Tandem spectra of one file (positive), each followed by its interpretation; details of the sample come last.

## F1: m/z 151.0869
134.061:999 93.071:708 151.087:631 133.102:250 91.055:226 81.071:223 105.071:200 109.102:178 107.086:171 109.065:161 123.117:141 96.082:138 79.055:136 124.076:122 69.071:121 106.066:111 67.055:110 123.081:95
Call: The ion is C8H11N2O+. (p = 0.99). Retention 590 s.
Peak assignments: 151.087 C8H11N2O+ (precursor) | 134.061 C8H8NO+ | 124.076 C7H10NO+ | 109.065 C7H9O+ | 106.066 C7H8N+ | 96.082 C6H10N+ | 93.071 C7H9+ | 91.055 C7H7+ | 81.071 C6H9+ | 79.055 C6H7+ | 69.071 C5H9+ | 67.055 C5H7+

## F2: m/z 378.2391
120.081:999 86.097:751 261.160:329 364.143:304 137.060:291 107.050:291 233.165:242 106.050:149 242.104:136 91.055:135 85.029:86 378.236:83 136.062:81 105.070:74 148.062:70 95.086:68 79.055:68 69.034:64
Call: Ion C20H32N3O4+, likely [M+H]+ of C20H31N3O4; structure open. (p = 0.98). Retention 588 s.
Possible structures for C20H31N3O4 [M+H]+ (probability): Ile-Phe-Val, CCC(C)C(N)C(=O)NC(Cc1ccccc1)C(=O)NC(C(=O)O)C(C)C (12%) | other (88%)
Peak assignments: 261.160 C15H21N2O2+ | 148.062 C5H10NO4+ | 137.060 C8H9O2+ | 136.062 C4H10NO4+ | 120.081 C8H10N+ | 107.050 C7H7O+ | 106.050 C3H8NO3+ | 105.070 C8H9+ | 95.086 C7H11+ | 91.055 C7H7+ | 86.097 C5H12N+ | 85.029 C4H5O2+ | 79.055 C6H7+ | 69.034 C4H5O+

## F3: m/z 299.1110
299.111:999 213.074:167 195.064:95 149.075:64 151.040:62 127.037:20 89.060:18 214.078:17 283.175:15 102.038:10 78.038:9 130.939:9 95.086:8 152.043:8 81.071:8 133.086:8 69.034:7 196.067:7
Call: Ion C12H20NaO7+, likely [M+Na]+ of C12H20O7; structure open. (p = 0.98). Retention 614 s.
Possible structures for C12H20O7 [M+Na]+ (probability): 3R-[3R-(3R-Hydroxybutyryloxy)-butyryloxy)buteric acid, CC(O)CC(=O)OC(C)CC(=O)OC(C)CC(=O)O (37%) | other (63%)
Peak assignments: 299.111 C12H20NaO7+ (precursor) | 213.074 C8H14NaO5+ | 195.064 C8H12NaO4+ | 151.040 C8H7O3+ | 133.086 C6H13O3+ | 127.037 C4H8NaO3+ | 95.086 C7H11+ | 89.060 C4H9O2+ | 81.071 C6H9+ | 69.034 C4H5O+

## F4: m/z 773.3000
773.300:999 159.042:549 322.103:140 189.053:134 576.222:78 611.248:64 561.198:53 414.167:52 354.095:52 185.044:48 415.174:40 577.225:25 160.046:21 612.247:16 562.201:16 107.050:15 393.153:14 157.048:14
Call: Ion C37H50NaO16+, likely [M+Na]+ of C37H50O16; structure open. (p = 0.97). Retention 615 s.
Peak assignments: 773.300 C37H50NaO16+ (precursor) | 611.248 C31H40NaO11+ | 415.174 C21H28NaO7+ | 189.053 C9H10NaO3+ | 185.044 C6H10NaO5+ | 159.042 C8H8NaO2+

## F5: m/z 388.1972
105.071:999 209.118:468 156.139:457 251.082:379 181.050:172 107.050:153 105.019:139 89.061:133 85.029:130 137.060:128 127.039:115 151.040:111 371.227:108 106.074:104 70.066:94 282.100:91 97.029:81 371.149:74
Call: The ion is C18H30NO8+. (p = 0.97). Retention 606 s.
Peak assignments: 209.118 C12H17O3+ | 181.050 C9H9O4+ | 156.139 C9H18NO+ | 151.040 C8H7O3+ | 137.060 C8H9O2+ | 127.039 C6H7O3+ | 107.050 C7H7O+ | 105.071 C8H9+ | 105.019 C3H5O4+ | 97.029 C5H5O2+ | 89.061 C4H9O2+ | 85.029 C4H5O2+

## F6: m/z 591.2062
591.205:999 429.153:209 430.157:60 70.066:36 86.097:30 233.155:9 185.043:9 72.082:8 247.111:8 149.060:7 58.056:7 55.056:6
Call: Not annotated. Retention 627 s.

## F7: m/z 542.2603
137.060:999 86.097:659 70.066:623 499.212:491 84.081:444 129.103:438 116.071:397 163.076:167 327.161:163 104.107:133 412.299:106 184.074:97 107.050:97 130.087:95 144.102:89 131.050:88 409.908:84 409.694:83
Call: The ion is C26H40NO11+. (p = 0.90). Retention 597 s.
Peak assignments: 163.076 C10H11O2+ | 137.060 C8H9O2+ | 131.050 C9H7O+ | 107.050 C7H7O+

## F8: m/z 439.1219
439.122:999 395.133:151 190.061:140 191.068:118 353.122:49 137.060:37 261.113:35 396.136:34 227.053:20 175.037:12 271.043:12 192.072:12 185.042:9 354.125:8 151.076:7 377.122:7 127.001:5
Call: Ion C18H24NaO11+, likely [M+Na]+ of C18H24O11; structure open. (p = 0.96). Retention 614 s.
Possible structures for C18H24O11 [M+Na]+ (probability): COc1cc(C)cc(OC)c1OC1OC(COC(=O)CC(=O)O)C(O)C(O)C1O (in silico) (15%) | COc1cc(CCO)ccc1OC1OC(COC(=O)CC(=O)O)C(O)C(O)C1O (in silico) (3%) | other (82%)
Peak assignments: 439.122 C18H24NaO11+ (precursor) | 395.133 C17H24NaO9+ | 377.122 C17H22NaO8+ | 353.122 C15H22NaO8+ | 271.043 C9H12NaO8+ | 261.113 C15H17O4+ | 191.068 C9H12NaO3+ | 190.061 C9H11NaO3+• | 175.037 C8H8NaO3+ | 151.076 C9H11O2+ | 137.060 C8H9O2+

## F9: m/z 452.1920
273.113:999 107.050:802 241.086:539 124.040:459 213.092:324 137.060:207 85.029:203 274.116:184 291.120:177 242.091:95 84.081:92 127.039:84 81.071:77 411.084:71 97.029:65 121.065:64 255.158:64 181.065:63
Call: The ion is C22H30NO9+. (p = 0.97). Retention 619 s.
Peak assignments: 273.113 C16H17O4+ | 213.092 C14H13O2+ | 181.065 C13H9O+ | 137.060 C8H9O2+ | 127.039 C6H7O3+ | 121.065 C8H9O+ | 107.050 C7H7O+ | 97.029 C5H5O2+ | 85.029 C4H5O2+ | 81.071 C6H9+

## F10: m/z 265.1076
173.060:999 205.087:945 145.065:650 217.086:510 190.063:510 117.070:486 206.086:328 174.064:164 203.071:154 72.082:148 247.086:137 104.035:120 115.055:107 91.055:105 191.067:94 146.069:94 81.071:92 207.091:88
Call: Unknown. Retention 631 s.

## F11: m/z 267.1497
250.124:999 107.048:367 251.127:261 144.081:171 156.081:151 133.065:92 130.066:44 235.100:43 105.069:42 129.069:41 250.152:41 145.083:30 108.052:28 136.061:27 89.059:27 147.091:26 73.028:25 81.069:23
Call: The ion is C17H19N2O+. Another ion of the same compound would help confirm this. (p = 0.97). Retention 620 s.
Peak assignments: 250.124 C17H16NO+ | 156.081 C11H10N+ | 144.081 C10H10N+ | 133.065 C9H9O+ | 130.066 C9H8N+

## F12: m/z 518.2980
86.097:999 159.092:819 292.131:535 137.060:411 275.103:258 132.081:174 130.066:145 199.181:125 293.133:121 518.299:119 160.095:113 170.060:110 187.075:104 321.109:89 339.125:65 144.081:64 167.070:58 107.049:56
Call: Ion C26H40N5O6+, likely [M+H]+ of C26H39N5O6; structure open. Class: Polypeptides. (p = 1.00). Retention 594 s.
Peak assignments: 518.299 C26H40N5O6+ (precursor) | 321.109 C15H17N2O6+ | 292.131 C14H18N3O4+ | 275.103 C12H13N5O3+• | 199.181 C11H23N2O+ | 187.075 C10H9N3O+• | 170.060 C11H8NO+ | 167.070 C9H11O3+ | 159.092 C10H11N2+ | 144.081 C10H10N+ | 137.060 C8H9O2+ | 132.081 C9H10N+ | 130.066 C9H8N+ | 107.049 C7H7O+ | 86.097 C5H12N+

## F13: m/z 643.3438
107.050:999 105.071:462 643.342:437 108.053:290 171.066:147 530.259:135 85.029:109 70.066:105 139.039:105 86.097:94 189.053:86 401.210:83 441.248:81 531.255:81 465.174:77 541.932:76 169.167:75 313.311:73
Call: Ion C30H48N6NaO8+, likely [M+Na]+ of C30H48N6O8; structure open. Another ion of the same compound would help confirm this. (p = 0.93). Retention 632 s.
Peak assignments: 643.342 C30H48N6NaO8+ (precursor) | 465.174 C17H26N6NaO8+ | 313.311 C20H41O2+ | 139.039 C5H5N3O2+• | 107.050 C7H7O+ | 105.071 C8H9+ | 86.097 C5H12N+ | 85.029 C4H5O2+ | 70.066 C4H8N+

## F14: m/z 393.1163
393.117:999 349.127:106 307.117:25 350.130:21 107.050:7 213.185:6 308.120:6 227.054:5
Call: Ion C17H22NaO9+, likely [M+Na]+ of C17H22O9; structure open. (p = 0.98). Retention 624 s.
Possible structures for C17H22O9 [M+Na]+ (probability): O=C(O)CC(=O)OCC1OC(OCCc2ccccc2)C(O)C(O)C1O (in silico) (16%) | other (84%)
Peak assignments: 393.117 C17H22NaO9+ (precursor) | 349.127 C16H22NaO7+ | 307.117 C14H20NaO6+ | 227.054 C8H12NaO6+ | 107.050 C7H7O+

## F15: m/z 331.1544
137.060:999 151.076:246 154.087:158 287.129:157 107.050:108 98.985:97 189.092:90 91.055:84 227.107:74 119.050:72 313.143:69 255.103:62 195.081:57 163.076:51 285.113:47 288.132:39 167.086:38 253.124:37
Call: The ion is C19H23O5+. (p = 1.00). Retention 599 s.
Peak assignments: 287.129 C17H19O4+ | 285.113 C17H17O4+ | 255.103 C16H15O3+ | 227.107 C15H15O2+ | 195.081 C14H11O+ | 189.092 C12H13O2+ | 163.076 C10H11O2+ | 151.076 C9H11O2+ | 137.060 C8H9O2+ | 119.050 C8H7O+ | 107.050 C7H7O+ | 91.055 C7H7+

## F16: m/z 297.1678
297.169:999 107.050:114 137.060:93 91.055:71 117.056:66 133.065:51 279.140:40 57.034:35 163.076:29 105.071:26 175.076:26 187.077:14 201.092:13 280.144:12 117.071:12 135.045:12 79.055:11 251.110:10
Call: Ion C14H26NaO5+, likely [M+Na]+ of C14H26O5; structure open. Another ion of the same compound would help confirm this. (p = 0.92). Retention 629 s.
Peak assignments: 297.169 C14H26NaO5+ (precursor) | 163.076 C10H11O2+ | 137.060 C8H9O2+ | 135.045 C8H7O2+ | 133.065 C9H9O+ | 117.071 C9H9+ | 117.056 C5H9O3+ | 107.050 C7H7O+ | 105.071 C8H9+ | 91.055 C7H7+ | 79.055 C6H7+ | 57.034 C3H5O+

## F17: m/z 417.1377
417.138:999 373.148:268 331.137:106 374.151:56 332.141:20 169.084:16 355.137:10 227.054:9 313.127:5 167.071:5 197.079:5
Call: Ion C16H26NaO11+, likely [M+Na]+ of C16H26O11; structure open. (p = 0.98). Retention 590 s.
Peak assignments: 417.138 C16H26NaO11+ (precursor) | 373.148 C15H26NaO9+ | 331.137 C13H24NaO8+ | 169.084 C7H14NaO3+

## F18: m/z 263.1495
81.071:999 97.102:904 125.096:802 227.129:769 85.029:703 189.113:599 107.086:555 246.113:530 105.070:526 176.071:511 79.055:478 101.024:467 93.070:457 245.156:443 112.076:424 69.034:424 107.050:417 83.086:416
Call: Ion C12H23O6+, likely [M+H]+ of C12H22O6; structure open. (p = 0.93). Retention 621 s.
Peak assignments: 227.129 C12H19O4+ | 189.113 C9H17O4+ | 125.096 C8H13O+ | 107.086 C8H11+ | 107.050 C7H7O+ | 105.070 C8H9+ | 101.024 C4H5O3+ | 97.102 C7H13+ | 93.070 C7H9+ | 85.029 C4H5O2+ | 83.086 C6H11+ | 81.071 C6H9+ | 79.055 C6H7+ | 69.034 C4H5O+

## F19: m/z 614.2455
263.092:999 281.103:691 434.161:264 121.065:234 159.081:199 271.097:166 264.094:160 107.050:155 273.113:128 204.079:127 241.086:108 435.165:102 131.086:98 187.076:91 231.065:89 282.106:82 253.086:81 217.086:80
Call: The ion is C28H40NO14+. (p = 1.00). Retention 587 s.
Peak assignments: 434.161 C25H24NO6+ | 281.103 C14H17O6+ | 273.113 C16H17O4+ | 271.097 C16H15O4+ | 263.092 C14H15O5+ | 253.086 C16H13O3+ | 217.086 C13H13O3+ | 204.079 C12H12O3+• | 187.076 C12H11O2+ | 159.081 C11H11O+ | 131.086 C10H11+ | 121.065 C8H9O+ | 107.050 C7H7O+

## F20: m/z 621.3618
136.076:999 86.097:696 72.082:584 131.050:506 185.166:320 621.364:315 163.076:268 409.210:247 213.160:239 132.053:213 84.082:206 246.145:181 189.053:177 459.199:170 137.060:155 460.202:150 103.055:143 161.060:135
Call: Ion C30H49N6O8+, likely [M+H]+ of C30H48N6O8; structure open. (p = 0.98). Retention 631 s.
Peak assignments: 621.364 C30H49N6O8+ (precursor) | 409.210 C19H29N4O6+ | 246.145 C10H20N3O4+ | 189.053 C7H5N6O+ | 185.166 C10H21N2O+ | 163.076 C10H11O2+ | 161.060 C10H9O2+ | 137.060 C8H9O2+ | 136.076 C8H10NO+ | 131.050 C9H7O+ | 103.055 C8H7+ | 86.097 C5H12N+ | 84.082 C5H10N+ | 72.082 C4H10N+

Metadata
Sample origin: Cyrtopodium glutiniferum
Acquired on: Q Exactive Plus
Preparation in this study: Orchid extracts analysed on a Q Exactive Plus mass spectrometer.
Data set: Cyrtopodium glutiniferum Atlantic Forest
